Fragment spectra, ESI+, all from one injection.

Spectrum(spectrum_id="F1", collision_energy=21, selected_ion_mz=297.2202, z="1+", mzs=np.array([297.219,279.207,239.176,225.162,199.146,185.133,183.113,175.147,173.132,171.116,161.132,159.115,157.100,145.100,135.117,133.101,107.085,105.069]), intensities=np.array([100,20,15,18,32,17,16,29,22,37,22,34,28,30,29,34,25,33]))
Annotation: Assigned ions: 199.146 C15H19+, 171.116 C13H15+, 159.115 C12H15+, 145.100 C11H13+, 133.101 C10H13+, 105.069 C8H9+. The ion is C21H29O+. Confidence 0.98. RT = 411 s

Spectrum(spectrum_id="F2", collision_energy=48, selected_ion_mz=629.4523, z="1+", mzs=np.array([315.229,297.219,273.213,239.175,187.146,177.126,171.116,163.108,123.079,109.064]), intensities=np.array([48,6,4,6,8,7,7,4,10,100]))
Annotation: The ion is C42H61O4+. Likely class: Steroids and steroid derivatives. Confidence 1.00. RT = 429 s.
Possible structures for C21H30O2 [2M+H]+ (probability): 30% progesterone, CC(=O)C1CCC2C3CCC4=CC(=O)CCC4(C)C3CCC12C | 10% CC(=O)C1CCC2C1CCC1(C)C2CCC2=CC(=O)CCC21C | 6% CC1OC12CCC1C3CCC4=CC(=O)CCC4(C)C3CCC12C | 6% C=C1CCC(O)CC1=CC=C1CCCC2(C)C(C(C)=O)CCC12 | 4% CC(=O)C1CCC2C3CCC4=CCC(=O)CC4(C)C3CCC12C | 44% other

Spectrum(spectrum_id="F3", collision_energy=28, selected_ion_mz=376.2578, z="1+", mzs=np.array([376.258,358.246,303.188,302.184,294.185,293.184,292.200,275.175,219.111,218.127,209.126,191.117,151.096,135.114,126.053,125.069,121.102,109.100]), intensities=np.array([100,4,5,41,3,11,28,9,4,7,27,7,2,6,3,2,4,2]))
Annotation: Fragments: 302.184 C17H24N3O2+, 292.200 C16H26N3O2+. The ion is C21H34N3O3+. Likely class: Benzene and substituted derivatives. Confidence 0.94. RT = 413 s

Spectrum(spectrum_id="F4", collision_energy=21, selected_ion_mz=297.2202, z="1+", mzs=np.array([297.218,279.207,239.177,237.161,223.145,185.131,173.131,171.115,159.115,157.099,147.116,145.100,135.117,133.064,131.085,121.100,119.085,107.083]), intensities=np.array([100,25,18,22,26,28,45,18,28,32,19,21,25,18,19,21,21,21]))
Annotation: Assigned ions: 185.131 C14H17+, 173.131 C13H17+, 157.099 C12H13+. The ion is C21H29O+. Confidence 1.00. RT = 420 s.
Possible structures (probability): 26% 16-Dehydropregnenolone, CC(=O)C1=CCC2C3CC=C4CC(O)CCC4(C)C3CCC12C as [M+H-H2O]+ | 4% C#CC1CCC2(C)C(=CCC3C4CCC(=O)C4(C)CCC32)C1 as [M+H]+ | 3% CC=C1CCC2C3CC=C4C=CCCC4(C)C3C(=O)CC12C as [M+H]+ | 67% other

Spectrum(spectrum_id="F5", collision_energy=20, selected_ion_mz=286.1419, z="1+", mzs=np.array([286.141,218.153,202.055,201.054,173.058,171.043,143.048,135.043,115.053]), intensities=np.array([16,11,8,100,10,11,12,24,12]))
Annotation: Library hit: Piperine; C17H19NO3; [M+H]+; O=C(C=CC=Cc1ccc2c(c1)OCO2)N1CCCCC1. No standard was run, so an isomer is possible. Compound class: Alkaloids and derivatives. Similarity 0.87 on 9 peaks. RT = 395 s

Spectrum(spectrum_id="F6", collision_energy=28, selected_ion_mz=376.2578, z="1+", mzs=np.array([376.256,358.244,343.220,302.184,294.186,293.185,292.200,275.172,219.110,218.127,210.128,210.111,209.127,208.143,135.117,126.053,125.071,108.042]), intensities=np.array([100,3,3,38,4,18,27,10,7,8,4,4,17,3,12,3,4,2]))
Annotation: Peaks explained: 302.184 C17H24N3O2+, 293.185 C16H25N2O3+, 292.200 C16H26N3O2+, 209.127 C11H17N2O2+. The ion is C21H34N3O3+. Likely class: Benzene and substituted derivatives. Confidence 0.94. RT = 426 s

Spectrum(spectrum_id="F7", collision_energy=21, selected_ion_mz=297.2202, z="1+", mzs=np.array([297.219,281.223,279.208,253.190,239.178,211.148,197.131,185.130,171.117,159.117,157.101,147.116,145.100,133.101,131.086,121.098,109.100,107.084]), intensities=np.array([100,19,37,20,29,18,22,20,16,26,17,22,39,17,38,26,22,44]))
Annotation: Assigned ions: 279.208 C21H27+, 239.178 C18H23+, 197.131 C15H17+, 147.116 C11H15+, 145.100 C11H13+, 107.084 C8H11+. The ion is C21H29O+. Confidence 0.93. RT = 429 s.
Possible structures (probability): 11% 16-Dehydropregnenolone, CC(=O)C1=CCC2C3CC=C4CC(O)CCC4(C)C3CCC12C as [M+H-H2O]+ | 5% CC(=O)C1=CCC2C3=CC=C4CCCCC4(C)C3CCC12C as [M+H]+ | 84% other

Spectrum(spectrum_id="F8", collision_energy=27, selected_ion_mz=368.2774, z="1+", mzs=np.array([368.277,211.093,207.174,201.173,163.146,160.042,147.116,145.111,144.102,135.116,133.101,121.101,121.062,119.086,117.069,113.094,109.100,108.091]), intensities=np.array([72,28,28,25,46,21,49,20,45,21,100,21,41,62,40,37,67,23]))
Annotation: Main product ions: 163.146 C12H19+, 147.116 C11H15+, 133.101 C10H13+, 109.100 C8H13+. The ion is C21H38NO4+. Confidence 0.99. RT = 427 s

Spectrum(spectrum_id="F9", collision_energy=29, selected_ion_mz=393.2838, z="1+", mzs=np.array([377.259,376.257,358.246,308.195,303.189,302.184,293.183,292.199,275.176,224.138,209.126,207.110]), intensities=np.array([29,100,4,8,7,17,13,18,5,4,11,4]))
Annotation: Fragment formulas: 376.257 C21H34N3O3+, 293.183 C16H25N2O3+, 292.199 C16H26N3O2+, 209.126 C11H17N2O2+. Likely formula C21H33N3O3 ([M+NH4]+, ion C21H37N4O3+). Likely class: Benzene and substituted derivatives. Confidence 0.89. RT = 388 s.
Possible structures for C21H33N3O3 [M+NH4]+ (probability): 54% CC(C)(C)C(=O)Nc1cc(NC(=O)C(C)(C)C)cc(NC(=O)C(C)(C)C)c1 | 5% N-[3,5-bis(2-methylbutanoylamino)phenyl]-2-methylbutanamide, CCC(C)C(=O)Nc1cc(NC(=O)C(C)CC)cc(NC(=O)C(C)CC)c1 | 41% other

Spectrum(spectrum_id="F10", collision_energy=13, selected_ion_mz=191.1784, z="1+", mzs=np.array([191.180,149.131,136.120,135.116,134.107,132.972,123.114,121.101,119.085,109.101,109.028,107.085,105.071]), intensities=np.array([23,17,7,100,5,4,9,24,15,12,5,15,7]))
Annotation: Assigned ions: 149.131 C11H17+, 135.116 C10H15+, 121.101 C9H13+, 119.085 C9H11+, 109.101 C8H13+, 107.085 C8H11+. The ion is C14H23+. Confidence 1.00. RT = 411 s.
Possible structures for C14H24O [M+H-H2O]+ (probability): 4% CC(C)=CC1(O)C2(C)CCC(C2)C1(C)C | 4% 2-methyl-4-(2,6,6-trimethylcyclohexen-1-yl)but-3-en-2-ol, CC1=C(C=CC(C)(C)O)C(C)(C)CCC1 | 3% 1,2,3,3,5,6-hexamethylbicyclo[2.2.2]oct-5-en-2-ol, CC1=C(C)C2(C)CCC1C(C)(C)C2(C)O | 89% other

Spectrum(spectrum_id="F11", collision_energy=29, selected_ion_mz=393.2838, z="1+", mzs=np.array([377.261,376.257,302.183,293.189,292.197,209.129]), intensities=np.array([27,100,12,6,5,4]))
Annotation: The ion is C21H37N4O3+. This ion alone may not settle the call. Confidence 0.92. RT = 432 s

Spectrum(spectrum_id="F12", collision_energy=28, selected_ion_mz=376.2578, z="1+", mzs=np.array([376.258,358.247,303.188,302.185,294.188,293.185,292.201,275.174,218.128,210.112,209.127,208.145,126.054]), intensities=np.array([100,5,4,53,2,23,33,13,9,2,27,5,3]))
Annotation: Assigned ions: 302.185 C17H24N3O2+, 293.185 C16H25N2O3+, 292.201 C16H26N3O2+, 275.174 C16H23N2O2+, 218.128 C12H16N3O+, 209.127 C11H17N2O2+. The ion is C21H34N3O3+. Likely class: Benzene and substituted derivatives. Confidence 0.94. RT = 375 s

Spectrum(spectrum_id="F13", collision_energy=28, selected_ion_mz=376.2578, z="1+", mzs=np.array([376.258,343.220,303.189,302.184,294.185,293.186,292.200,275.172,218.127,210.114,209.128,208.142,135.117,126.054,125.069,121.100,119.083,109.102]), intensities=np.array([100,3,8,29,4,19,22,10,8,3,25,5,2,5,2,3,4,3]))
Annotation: Main product ions: 302.184 C17H24N3O2+, 293.186 C16H25N2O3+, 292.200 C16H26N3O2+, 218.127 C12H16N3O+, 209.128 C11H17N2O2+, 126.054 C6H8NO2+. The ion is C21H34N3O3+. Likely class: Benzene and substituted derivatives. Confidence 0.94. RT = 404 s

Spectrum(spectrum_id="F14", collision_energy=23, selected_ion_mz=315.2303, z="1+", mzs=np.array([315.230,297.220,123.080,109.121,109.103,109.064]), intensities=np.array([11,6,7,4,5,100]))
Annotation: Peaks explained: 123.080 C8H11O+, 109.064 C7H9O+. The ion is C21H31O2+. Likely class: Steroids and steroid derivatives. Possibly formed in the source. Confidence 1.00. RT = 426 s

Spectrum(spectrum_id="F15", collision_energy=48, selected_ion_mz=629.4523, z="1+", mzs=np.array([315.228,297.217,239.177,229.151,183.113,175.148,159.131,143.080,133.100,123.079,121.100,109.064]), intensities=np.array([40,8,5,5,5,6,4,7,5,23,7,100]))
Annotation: The ion is C42H61O4+. Likely class: Steroids and steroid derivatives. Confidence 1.00. RT = 420 s.
Possible structures for C21H30O2 [2M+H]+ (probability): 30% progesterone, CC(=O)C1CCC2C3CCC4=CC(=O)CCC4(C)C3CCC12C | 10% CC(=O)C1CCC2C1CCC1(C)C2CCC2=CC(=O)CCC21C | 6% CC1OC12CCC1C3CCC4=CC(=O)CCC4(C)C3CCC12C | 6% C=C1CCC(O)CC1=CC=C1CCCC2(C)C(C(C)=O)CCC12 | 4% CC(=O)C1CCC2C3CCC4=CCC(=O)CC4(C)C3CCC12C | 44% other

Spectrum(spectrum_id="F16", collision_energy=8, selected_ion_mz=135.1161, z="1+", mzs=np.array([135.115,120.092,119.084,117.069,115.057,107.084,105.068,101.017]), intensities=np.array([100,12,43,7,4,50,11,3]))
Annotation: Fragments: 119.084 C9H11+, 107.084 C8H11+. The ion is C10H15+. Confidence 0.99. RT = 423 s

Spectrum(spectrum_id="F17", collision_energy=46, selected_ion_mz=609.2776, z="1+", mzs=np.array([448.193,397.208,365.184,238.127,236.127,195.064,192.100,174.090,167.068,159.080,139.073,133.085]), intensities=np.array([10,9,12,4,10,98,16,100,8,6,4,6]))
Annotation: Peaks explained: 365.184 C22H25N2O3+, 195.064 C10H11O4+, 192.100 C11H14NO2+, 174.090 C11H12NO+. Tentative: Reserpine (C33H40N2O9, [M+H]+), COc1cc(C(=O)OC2CC3CN4CCc5c([nH]c6cc(OC)ccc56)C4CC3C(C(=O)OC)C2OC)cc(OC)c1OC, or a close isomer. Belongs to Alkaloids and derivatives / Yohimbine alkaloids. RT = 414 s

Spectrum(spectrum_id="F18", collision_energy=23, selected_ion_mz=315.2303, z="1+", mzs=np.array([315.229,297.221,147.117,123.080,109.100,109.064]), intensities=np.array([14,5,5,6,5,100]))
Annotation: Assigned ions: 297.221 C21H29O+, 123.080 C8H11O+, 109.064 C7H9O+. The ion is C21H31O2+. Likely class: Steroids and steroid derivatives. Possibly formed in the source. Confidence 1.00. RT = 404 s

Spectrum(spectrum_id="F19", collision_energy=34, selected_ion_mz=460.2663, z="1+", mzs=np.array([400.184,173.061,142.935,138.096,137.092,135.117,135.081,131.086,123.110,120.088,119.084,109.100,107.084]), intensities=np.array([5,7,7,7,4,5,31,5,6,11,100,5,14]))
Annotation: Main product ions: 135.117 C10H15+, 119.084 C9H11+, 107.084 C8H11+. The ion is C26H38NO6+. Confidence 0.95. RT = 432 s

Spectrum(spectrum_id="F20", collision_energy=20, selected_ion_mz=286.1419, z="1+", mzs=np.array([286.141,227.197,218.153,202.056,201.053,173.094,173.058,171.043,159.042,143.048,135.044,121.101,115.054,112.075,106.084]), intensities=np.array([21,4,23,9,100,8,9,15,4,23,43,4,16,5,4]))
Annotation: The precursor loses C5H11N (piperidine) to 201.053. Formula C17H19NO3, ion [M+H]+. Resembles Piperine (O=C(C=CC=Cc1ccc2c(c1)OCO2)N1CCCCC1) but not peak for peak; possibly an isomer. (Alkaloids and derivatives). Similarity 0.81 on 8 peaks. RT = 417 s

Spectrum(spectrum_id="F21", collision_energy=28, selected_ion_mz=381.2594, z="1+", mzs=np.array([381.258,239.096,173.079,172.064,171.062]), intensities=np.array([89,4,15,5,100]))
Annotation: Unknown. RT = 429 s

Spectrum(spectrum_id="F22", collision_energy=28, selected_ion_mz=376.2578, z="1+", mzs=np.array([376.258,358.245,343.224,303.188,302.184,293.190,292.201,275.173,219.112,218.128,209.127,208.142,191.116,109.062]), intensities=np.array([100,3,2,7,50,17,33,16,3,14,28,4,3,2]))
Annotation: Peaks explained: 302.184 C17H24N3O2+, 292.201 C16H26N3O2+, 275.173 C16H23N2O2+, 219.112 C12H15N2O2+, 218.128 C12H16N3O+, 209.127 C11H17N2O2+. The ion is C21H34N3O3+. Likely class: Benzene and substituted derivatives. Confidence 0.94. RT = 395 s

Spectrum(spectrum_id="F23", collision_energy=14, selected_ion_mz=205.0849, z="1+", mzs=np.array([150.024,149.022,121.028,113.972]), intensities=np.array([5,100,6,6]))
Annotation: Main product ions: 149.022 C8H5O3+, 121.028 C7H5O2+. The ion is C12H13O3+. Confidence 0.99. RT = 429 s.
Possible structures for C12H14O4 [M+H-H2O]+ (probability): 41% Monobutyl phthalate, CCCCOC(=O)c1ccccc1C(=O)O | 59% other

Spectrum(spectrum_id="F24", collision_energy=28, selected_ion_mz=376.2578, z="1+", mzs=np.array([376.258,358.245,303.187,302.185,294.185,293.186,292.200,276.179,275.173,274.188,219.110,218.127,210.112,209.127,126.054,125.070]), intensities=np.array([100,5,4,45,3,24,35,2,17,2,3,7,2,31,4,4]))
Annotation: Peaks explained: 302.185 C17H24N3O2+, 292.200 C16H26N3O2+. The ion is C21H34N3O3+. Likely class: Benzene and substituted derivatives. Confidence 0.94. RT = 384 s

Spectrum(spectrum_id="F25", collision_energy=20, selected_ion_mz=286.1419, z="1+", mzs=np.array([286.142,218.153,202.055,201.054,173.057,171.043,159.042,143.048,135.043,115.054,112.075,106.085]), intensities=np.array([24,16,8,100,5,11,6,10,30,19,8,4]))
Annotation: Fragment formulas: 201.054 C12H9O3+, 135.043 C8H7O2+, 115.054 C9H7+. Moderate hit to Piperine, O=C(C=CC=Cc1ccc2c(c1)OCO2)N1CCCCC1; C17H19NO3 as [M+H]+. The formula is firmer than the structure. Belongs to Alkaloids and derivatives. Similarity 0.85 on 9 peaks. RT = 404 s

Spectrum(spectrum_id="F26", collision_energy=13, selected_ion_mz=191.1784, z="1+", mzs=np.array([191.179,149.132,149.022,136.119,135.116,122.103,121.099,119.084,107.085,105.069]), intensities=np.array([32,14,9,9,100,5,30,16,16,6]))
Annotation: Main product ions: 135.116 C10H15+, 119.084 C9H11+, 107.085 C8H11+. The ion is C14H23+. Confidence 0.99. RT = 420 s

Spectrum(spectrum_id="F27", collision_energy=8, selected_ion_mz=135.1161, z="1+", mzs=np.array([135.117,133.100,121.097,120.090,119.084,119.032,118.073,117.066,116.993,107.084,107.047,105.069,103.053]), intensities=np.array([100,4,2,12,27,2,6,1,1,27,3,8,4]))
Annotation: Assigned ions: 119.084 C9H11+, 107.084 C8H11+. The ion is C10H15+. Confidence 1.00. RT = 411 s.
Possible structures (probability): 12% Carveol, C=C(C)C1CC=C(C)C(O)C1 as [M+H-H2O]+ | 7% Pinocarveol, C=C1C(O)CC2CC1C2(C)C as [M+H-H2O]+ | 6% Myrtenol, CC1(C)C2CC=C(CO)C1C2 as [M+H-H2O]+ | 4% p-Mentha-1,3,8-triene, C=C(C)C1=CC=C(C)CC1 as [M+H]+ | 4% C=C(C)C1CCC(C)=CC1O as [M+H-H2O]+ | 67% other

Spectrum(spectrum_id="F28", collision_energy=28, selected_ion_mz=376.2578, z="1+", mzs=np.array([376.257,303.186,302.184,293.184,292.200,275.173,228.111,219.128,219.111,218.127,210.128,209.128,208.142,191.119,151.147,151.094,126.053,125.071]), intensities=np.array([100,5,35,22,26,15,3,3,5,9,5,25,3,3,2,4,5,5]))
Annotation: Fragment formulas: 302.184 C17H24N3O2+, 293.184 C16H25N2O3+, 292.200 C16H26N3O2+, 275.173 C16H23N2O2+, 218.127 C12H16N3O+, 209.128 C11H17N2O2+. The ion is C21H34N3O3+. Likely class: Benzene and substituted derivatives. Confidence 0.94. RT = 436 s

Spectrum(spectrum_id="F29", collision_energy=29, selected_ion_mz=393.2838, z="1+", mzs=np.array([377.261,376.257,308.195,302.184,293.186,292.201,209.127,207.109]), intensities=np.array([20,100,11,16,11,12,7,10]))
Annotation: Fragment formulas: 376.257 C21H34N3O3+, 308.195 C16H26N3O3+, 292.201 C16H26N3O2+, 209.127 C11H17N2O2+. Likely formula C21H33N3O3 ([M+NH4]+, ion C21H37N4O3+). Likely class: Benzene and substituted derivatives. Confidence 0.88. RT = 398 s.
Possible structures for C21H33N3O3 [M+NH4]+ (probability): 54% CC(C)(C)C(=O)Nc1cc(NC(=O)C(C)(C)C)cc(NC(=O)C(C)(C)C)c1 | 5% N-[3,5-bis(2-methylbutanoylamino)phenyl]-2-methylbutanamide, CCC(C)C(=O)Nc1cc(NC(=O)C(C)CC)cc(NC(=O)C(C)CC)c1 | 41% other

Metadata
Organism: Homo sapiens
Mass spectrometer: Agilent 6550 QTOF
Sample metadata: material: follicular fluid; method: RPLC positive mode; sample source: Follicular fluid; fertility status: Control
Dataset: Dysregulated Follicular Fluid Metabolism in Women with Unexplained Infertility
